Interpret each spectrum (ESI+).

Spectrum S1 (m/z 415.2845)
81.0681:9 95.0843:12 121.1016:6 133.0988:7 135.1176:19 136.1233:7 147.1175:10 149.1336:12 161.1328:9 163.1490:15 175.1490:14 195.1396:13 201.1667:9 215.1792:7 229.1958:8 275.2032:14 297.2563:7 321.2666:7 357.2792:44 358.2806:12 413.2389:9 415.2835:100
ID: C24H40O4, [M+Na]+: ChenoDeoxyCholic acid or an isomer (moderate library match). CC(CCC(=O)O)C1CCC2C3C(O)CC4CC(O)CCC4(C)C3CCC12C The isomer CC(CCC(=O)O)C1CCC2C3CCC4C(O)C(O)CCC4(C)C3CCC12C fits about as well. RT 6.0 min.

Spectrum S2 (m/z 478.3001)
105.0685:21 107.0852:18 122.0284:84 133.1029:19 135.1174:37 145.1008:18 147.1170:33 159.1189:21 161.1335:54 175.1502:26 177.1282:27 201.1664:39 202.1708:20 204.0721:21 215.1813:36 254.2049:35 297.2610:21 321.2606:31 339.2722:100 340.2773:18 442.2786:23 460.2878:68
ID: Ion formula C27H44NO4S+; adduct and structure open. Class: Steroids and steroid derivatives. Estimated probability 0.99. RT 5.6 min.

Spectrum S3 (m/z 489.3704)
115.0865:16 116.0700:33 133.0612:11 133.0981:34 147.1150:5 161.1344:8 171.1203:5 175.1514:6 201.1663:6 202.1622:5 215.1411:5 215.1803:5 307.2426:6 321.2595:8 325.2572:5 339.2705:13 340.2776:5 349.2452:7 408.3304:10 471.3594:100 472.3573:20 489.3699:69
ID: Ion formula C29H49N2O4+; adduct and structure open. Class: Steroids and steroid derivatives. Estimated probability 0.99. RT 4.2 min.

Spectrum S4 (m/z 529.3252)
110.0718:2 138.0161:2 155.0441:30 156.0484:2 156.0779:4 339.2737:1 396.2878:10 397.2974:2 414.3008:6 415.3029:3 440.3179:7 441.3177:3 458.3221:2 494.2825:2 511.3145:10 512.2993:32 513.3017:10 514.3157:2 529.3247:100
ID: Neutral formula C28H46N2O6 ([M+Na]+); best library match Asn-UDCA, SMILES CC(CCC(=O)NC(CC(N)=O)C(=O)O)C1CCC2C3C(O)CC4CC(O)CCC4(C)C3CCC12C. RT 4.7 min.

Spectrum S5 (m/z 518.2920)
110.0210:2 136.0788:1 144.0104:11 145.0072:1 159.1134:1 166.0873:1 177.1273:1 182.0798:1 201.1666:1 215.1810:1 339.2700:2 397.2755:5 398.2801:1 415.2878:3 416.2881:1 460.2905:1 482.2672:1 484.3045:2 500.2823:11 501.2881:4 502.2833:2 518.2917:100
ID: Level 2: Cys-UDCA | C27H45NO5S | [M+Na]+ | CC(CCC(=O)NC(CS)C(=O)O)C1CCC2C3C(O)CC4CC(O)CCC4(C)C3CCC12C. RT 5.6 min.

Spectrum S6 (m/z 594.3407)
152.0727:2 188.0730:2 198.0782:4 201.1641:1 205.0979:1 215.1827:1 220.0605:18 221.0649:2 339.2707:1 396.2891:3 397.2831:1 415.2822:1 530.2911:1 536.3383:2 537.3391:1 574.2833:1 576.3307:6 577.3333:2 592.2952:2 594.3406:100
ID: [M+Na]+ of Ldopa-udca (C33H49NO7); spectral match. CC(CCC(=O)NC(Cc1ccc(O)c(O)c1)C(=O)O)C1CCC2C3C(O)CC4CC(O)CCC4(C)C3CCC12C A positional isomer or stereoisomer could give the same spectrum. RT 5.2 min.

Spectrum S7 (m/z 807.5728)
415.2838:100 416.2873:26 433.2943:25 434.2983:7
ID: Ion formula C48H80NaO8+; adduct and structure open. Class: Steroids and steroid derivatives. Estimated probability 1.00. RT 6.0 min.

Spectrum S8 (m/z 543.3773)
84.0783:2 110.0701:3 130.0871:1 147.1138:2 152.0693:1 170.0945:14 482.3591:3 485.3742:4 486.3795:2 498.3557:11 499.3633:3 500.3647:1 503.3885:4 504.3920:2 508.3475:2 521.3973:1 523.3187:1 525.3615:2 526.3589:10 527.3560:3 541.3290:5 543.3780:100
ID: Level 2: Lys-CDCA | C30H52N2O5 | [M+Na]+ | CC(CCC(=O)NC(CCCCN)C(=O)O)C1CCC2C3C(O)CC4CC(O)CCC4(C)C3CCC12C. RT 4.3 min.

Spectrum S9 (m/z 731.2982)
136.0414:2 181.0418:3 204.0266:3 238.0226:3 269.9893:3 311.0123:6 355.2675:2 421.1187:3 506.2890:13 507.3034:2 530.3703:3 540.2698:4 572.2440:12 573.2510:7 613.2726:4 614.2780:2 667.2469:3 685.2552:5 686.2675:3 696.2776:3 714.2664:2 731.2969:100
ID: No confident match or formula. RT 5.6 min.

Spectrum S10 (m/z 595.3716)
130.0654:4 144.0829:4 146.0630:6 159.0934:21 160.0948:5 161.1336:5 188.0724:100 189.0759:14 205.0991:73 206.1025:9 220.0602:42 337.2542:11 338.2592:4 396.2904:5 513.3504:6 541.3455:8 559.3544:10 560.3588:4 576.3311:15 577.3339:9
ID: Likely formula C35H50N2O6 ([M+H]+, ion C35H51N2O6+). Estimated probability 0.95. RT 5.2 min.

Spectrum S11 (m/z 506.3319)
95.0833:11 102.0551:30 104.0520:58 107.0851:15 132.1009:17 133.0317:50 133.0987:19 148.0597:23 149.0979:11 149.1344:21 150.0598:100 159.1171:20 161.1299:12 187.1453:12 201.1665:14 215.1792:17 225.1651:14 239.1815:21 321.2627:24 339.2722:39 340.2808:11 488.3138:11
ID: Ion formula C29H48NO4S+; adduct and structure open. Class: Steroids and steroid derivatives. Estimated probability 1.00. RT 5.4 min.

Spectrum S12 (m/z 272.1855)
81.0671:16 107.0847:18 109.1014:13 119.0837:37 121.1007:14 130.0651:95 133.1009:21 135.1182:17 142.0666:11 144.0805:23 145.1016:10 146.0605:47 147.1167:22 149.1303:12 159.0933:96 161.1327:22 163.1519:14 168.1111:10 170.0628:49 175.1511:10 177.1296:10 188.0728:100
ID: Unknown. RT 6.1 min.

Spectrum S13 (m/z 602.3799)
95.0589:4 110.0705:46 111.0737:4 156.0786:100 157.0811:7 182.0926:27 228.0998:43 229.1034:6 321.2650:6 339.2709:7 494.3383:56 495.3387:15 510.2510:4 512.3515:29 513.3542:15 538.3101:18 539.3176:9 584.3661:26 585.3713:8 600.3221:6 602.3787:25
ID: Likely formula C33H51N3O7 ([M+H]+, ion C33H52N3O7+). Class: Steroids and steroid derivatives. Estimated probability 0.92. RT 5.1 min.

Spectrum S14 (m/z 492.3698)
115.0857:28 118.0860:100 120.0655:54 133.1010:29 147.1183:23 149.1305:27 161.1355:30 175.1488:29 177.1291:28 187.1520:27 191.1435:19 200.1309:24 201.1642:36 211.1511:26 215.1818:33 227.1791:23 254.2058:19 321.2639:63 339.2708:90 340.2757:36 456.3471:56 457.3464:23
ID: [M+H]+ of C29H49NO5. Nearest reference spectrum Val-UDCA, CC(C)C(NC(=O)CCC(C)C1CCC2C3C(O)CC4CC(O)CCC4(C)C3CCC12C)C(=O)O; the fit is partial, so an isomer is as likely. The spectrum does not separate it from Val-HDCA (CC(C)C(NC(=O)CCC(C)C1CCC2C3CC(O)C4CC(O)CCC4(C)C3CCC12C)C(=O)O). RT 5.3 min.

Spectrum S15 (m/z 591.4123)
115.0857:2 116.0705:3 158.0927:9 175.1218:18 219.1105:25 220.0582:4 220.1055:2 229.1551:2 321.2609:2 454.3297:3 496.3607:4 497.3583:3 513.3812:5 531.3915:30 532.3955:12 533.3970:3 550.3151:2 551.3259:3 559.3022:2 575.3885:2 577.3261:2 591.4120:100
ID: Likely formula C32H54N4O6 ([M+H]+, ion C32H55N4O6+). Class: Steroids and steroid derivatives. Estimated probability 0.95. RT 4.8 min.
Candidates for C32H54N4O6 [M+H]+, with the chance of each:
  CC(=O)OC1CCC2(C)C(C1)CC(O)C1C2CCC2(C)C(C(C)CCC(=O)NC(CCCNC(=N)N)C(=O)O)CCC12 (in silico) (7%)
  CC(=O)OC1CCC2(C)C(CCC3C2CC(O)C2(C)C(C(C)CCC(=O)NC(CCCNC(=N)N)C(=O)O)CCC32)C1 (in silico) (6%)
  CC(=O)OC1CC2CC(O)CCC2(C)C2CCC3(C)C(C(C)CCC(=O)NC(CCCNC(=N)N)C(=O)O)CCC3C12 (in silico) (5%)
  something else (82%)

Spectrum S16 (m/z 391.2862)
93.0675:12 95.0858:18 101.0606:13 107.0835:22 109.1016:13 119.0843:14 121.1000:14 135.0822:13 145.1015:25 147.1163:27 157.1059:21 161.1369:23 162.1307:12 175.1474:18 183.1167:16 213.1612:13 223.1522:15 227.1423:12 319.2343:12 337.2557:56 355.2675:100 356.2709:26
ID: Ion formula C24H39O4+; adduct and structure open. Class: Steroids and steroid derivatives. Estimated probability 0.99. RT 5.6 min.

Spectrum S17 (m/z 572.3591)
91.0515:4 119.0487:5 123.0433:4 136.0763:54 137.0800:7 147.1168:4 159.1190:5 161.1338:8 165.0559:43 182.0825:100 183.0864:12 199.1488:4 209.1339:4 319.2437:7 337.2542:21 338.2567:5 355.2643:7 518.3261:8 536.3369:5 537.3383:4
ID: Likely formula C33H49NO7 ([M+H]+, ion C33H50NO7+). Class: Steroids and steroid derivatives. Estimated probability 0.97. RT 4.6 min.

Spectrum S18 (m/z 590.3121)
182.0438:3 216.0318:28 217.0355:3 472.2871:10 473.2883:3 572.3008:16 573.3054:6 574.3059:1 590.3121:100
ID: Likely formula C30H49NO7S ([M+Na]+, ion C30H49NNaO7S+). Estimated probability 0.97. RT 6.4 min.

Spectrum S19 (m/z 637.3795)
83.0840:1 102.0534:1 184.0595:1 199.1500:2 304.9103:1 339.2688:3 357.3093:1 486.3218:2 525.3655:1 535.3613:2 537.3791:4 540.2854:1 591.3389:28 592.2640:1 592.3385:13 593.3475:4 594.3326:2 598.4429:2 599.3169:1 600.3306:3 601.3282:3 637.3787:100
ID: No confident match or formula. RT 5.7 min.

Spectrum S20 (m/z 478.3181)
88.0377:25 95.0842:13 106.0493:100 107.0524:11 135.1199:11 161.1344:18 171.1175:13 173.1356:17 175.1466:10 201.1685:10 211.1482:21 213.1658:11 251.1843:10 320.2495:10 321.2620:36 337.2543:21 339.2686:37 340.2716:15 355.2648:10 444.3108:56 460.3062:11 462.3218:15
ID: Ion formula C27H44NO6+; adduct and structure open. Class: Steroids and steroid derivatives. Estimated probability 0.92. RT 4.5 min.

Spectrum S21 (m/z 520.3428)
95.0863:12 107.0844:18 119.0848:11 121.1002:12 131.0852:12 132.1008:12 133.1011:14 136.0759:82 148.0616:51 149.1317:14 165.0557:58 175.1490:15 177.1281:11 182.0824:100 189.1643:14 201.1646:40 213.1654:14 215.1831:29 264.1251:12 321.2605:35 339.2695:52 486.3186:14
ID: Ion formula C33H46NO4+; adduct and structure open. Class: Steroids and steroid derivatives. Estimated probability 0.97. RT 5.4 min.

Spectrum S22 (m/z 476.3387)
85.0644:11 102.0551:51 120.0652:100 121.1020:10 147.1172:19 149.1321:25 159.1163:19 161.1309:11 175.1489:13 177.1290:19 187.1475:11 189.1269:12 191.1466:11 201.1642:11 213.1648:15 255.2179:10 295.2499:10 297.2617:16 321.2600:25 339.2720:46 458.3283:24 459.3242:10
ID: Ion formula C28H46NO5+; adduct and structure open. Class: Steroids and steroid derivatives. Estimated probability 0.99. RT 4.6 min.

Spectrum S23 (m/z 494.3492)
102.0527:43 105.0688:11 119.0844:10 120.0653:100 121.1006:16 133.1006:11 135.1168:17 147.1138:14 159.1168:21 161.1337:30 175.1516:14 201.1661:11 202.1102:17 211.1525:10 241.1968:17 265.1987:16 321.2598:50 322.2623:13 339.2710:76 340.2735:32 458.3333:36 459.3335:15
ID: C28H47NO6, [M+H]+: Thr-DCA or an isomer (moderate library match). CC(O)C(NC(=O)CCC(C)C1CCC2C3CCC4CC(O)CCC4(C)C3CC(O)C12C)C(=O)O Could also be Thr-HDCA (CC(O)C(NC(=O)CCC(C)C1CCC2C3CC(O)C4CC(O)CCC4(C)C3CCC12C)C(=O)O). RT 4.4 min.

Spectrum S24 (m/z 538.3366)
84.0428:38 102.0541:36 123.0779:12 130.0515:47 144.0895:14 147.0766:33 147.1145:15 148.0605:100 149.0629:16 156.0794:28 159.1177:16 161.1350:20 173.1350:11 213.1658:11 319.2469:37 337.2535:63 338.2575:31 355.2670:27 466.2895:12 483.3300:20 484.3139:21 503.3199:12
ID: Ion formula C29H48NO8+; adduct and structure open. Estimated probability 0.95. RT 4.1 min.

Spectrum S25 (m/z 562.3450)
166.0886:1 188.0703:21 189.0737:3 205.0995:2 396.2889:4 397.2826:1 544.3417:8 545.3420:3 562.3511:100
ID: C33H49NO5, seen as [M+Na]+. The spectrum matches Phenylalanine conjugated chenodeoxycholic acid, CC(CCC(=O)NC(Cc1ccccc1)C(=O)O)C1CCC2C3C(O)CC4CC(O)CCC4(C)C3CCC12C (MSI level 2). Ambiguous: Phe-HDCA (CC(CCC(=O)NC(Cc1ccccc1)C(=O)O)C1CCC2C3CC(O)C4CC(O)CCC4(C)C3CCC12C) fits too. Compound class: Steroids and steroid derivatives. RT 6.2 min.

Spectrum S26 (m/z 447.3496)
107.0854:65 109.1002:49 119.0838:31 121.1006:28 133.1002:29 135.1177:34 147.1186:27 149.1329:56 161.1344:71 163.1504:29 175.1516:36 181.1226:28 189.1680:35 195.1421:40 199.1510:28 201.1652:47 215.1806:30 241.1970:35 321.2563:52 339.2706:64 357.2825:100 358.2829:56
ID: Best ion formula, uncertain: C28H47O4+. Class: Steroids and steroid derivatives. Estimated probability 0.80. RT 6.4 min.

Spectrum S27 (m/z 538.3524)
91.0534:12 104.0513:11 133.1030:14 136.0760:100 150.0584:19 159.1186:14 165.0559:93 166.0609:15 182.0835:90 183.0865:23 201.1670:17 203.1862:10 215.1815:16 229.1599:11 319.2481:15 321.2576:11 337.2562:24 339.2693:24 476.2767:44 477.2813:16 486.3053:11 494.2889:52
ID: Ion formula C33H48NO5+; adduct and structure open. Class: Steroids and steroid derivatives. Estimated probability 0.96. RT 5.1 min.

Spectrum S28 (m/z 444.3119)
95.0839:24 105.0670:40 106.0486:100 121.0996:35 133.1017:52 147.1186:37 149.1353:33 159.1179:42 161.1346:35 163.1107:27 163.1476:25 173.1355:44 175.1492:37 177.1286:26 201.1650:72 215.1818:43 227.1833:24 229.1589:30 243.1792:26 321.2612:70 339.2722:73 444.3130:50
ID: Ion formula C27H42NO4+; adduct and structure open. Class: Steroids and steroid derivatives. Estimated probability 1.00. RT 4.8 min.

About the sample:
Instrument: maXis
Run type: standard
Material: synthetic conjugated bile acid mixture (bile acids CA, CDCA, DCA, HDCA, UDCA, muricholic acids with amino acids)
Method: maXis Q-ToF LC-MS/MS
Project: Synthetic Conjugated Bile Acid Mixtures qtof
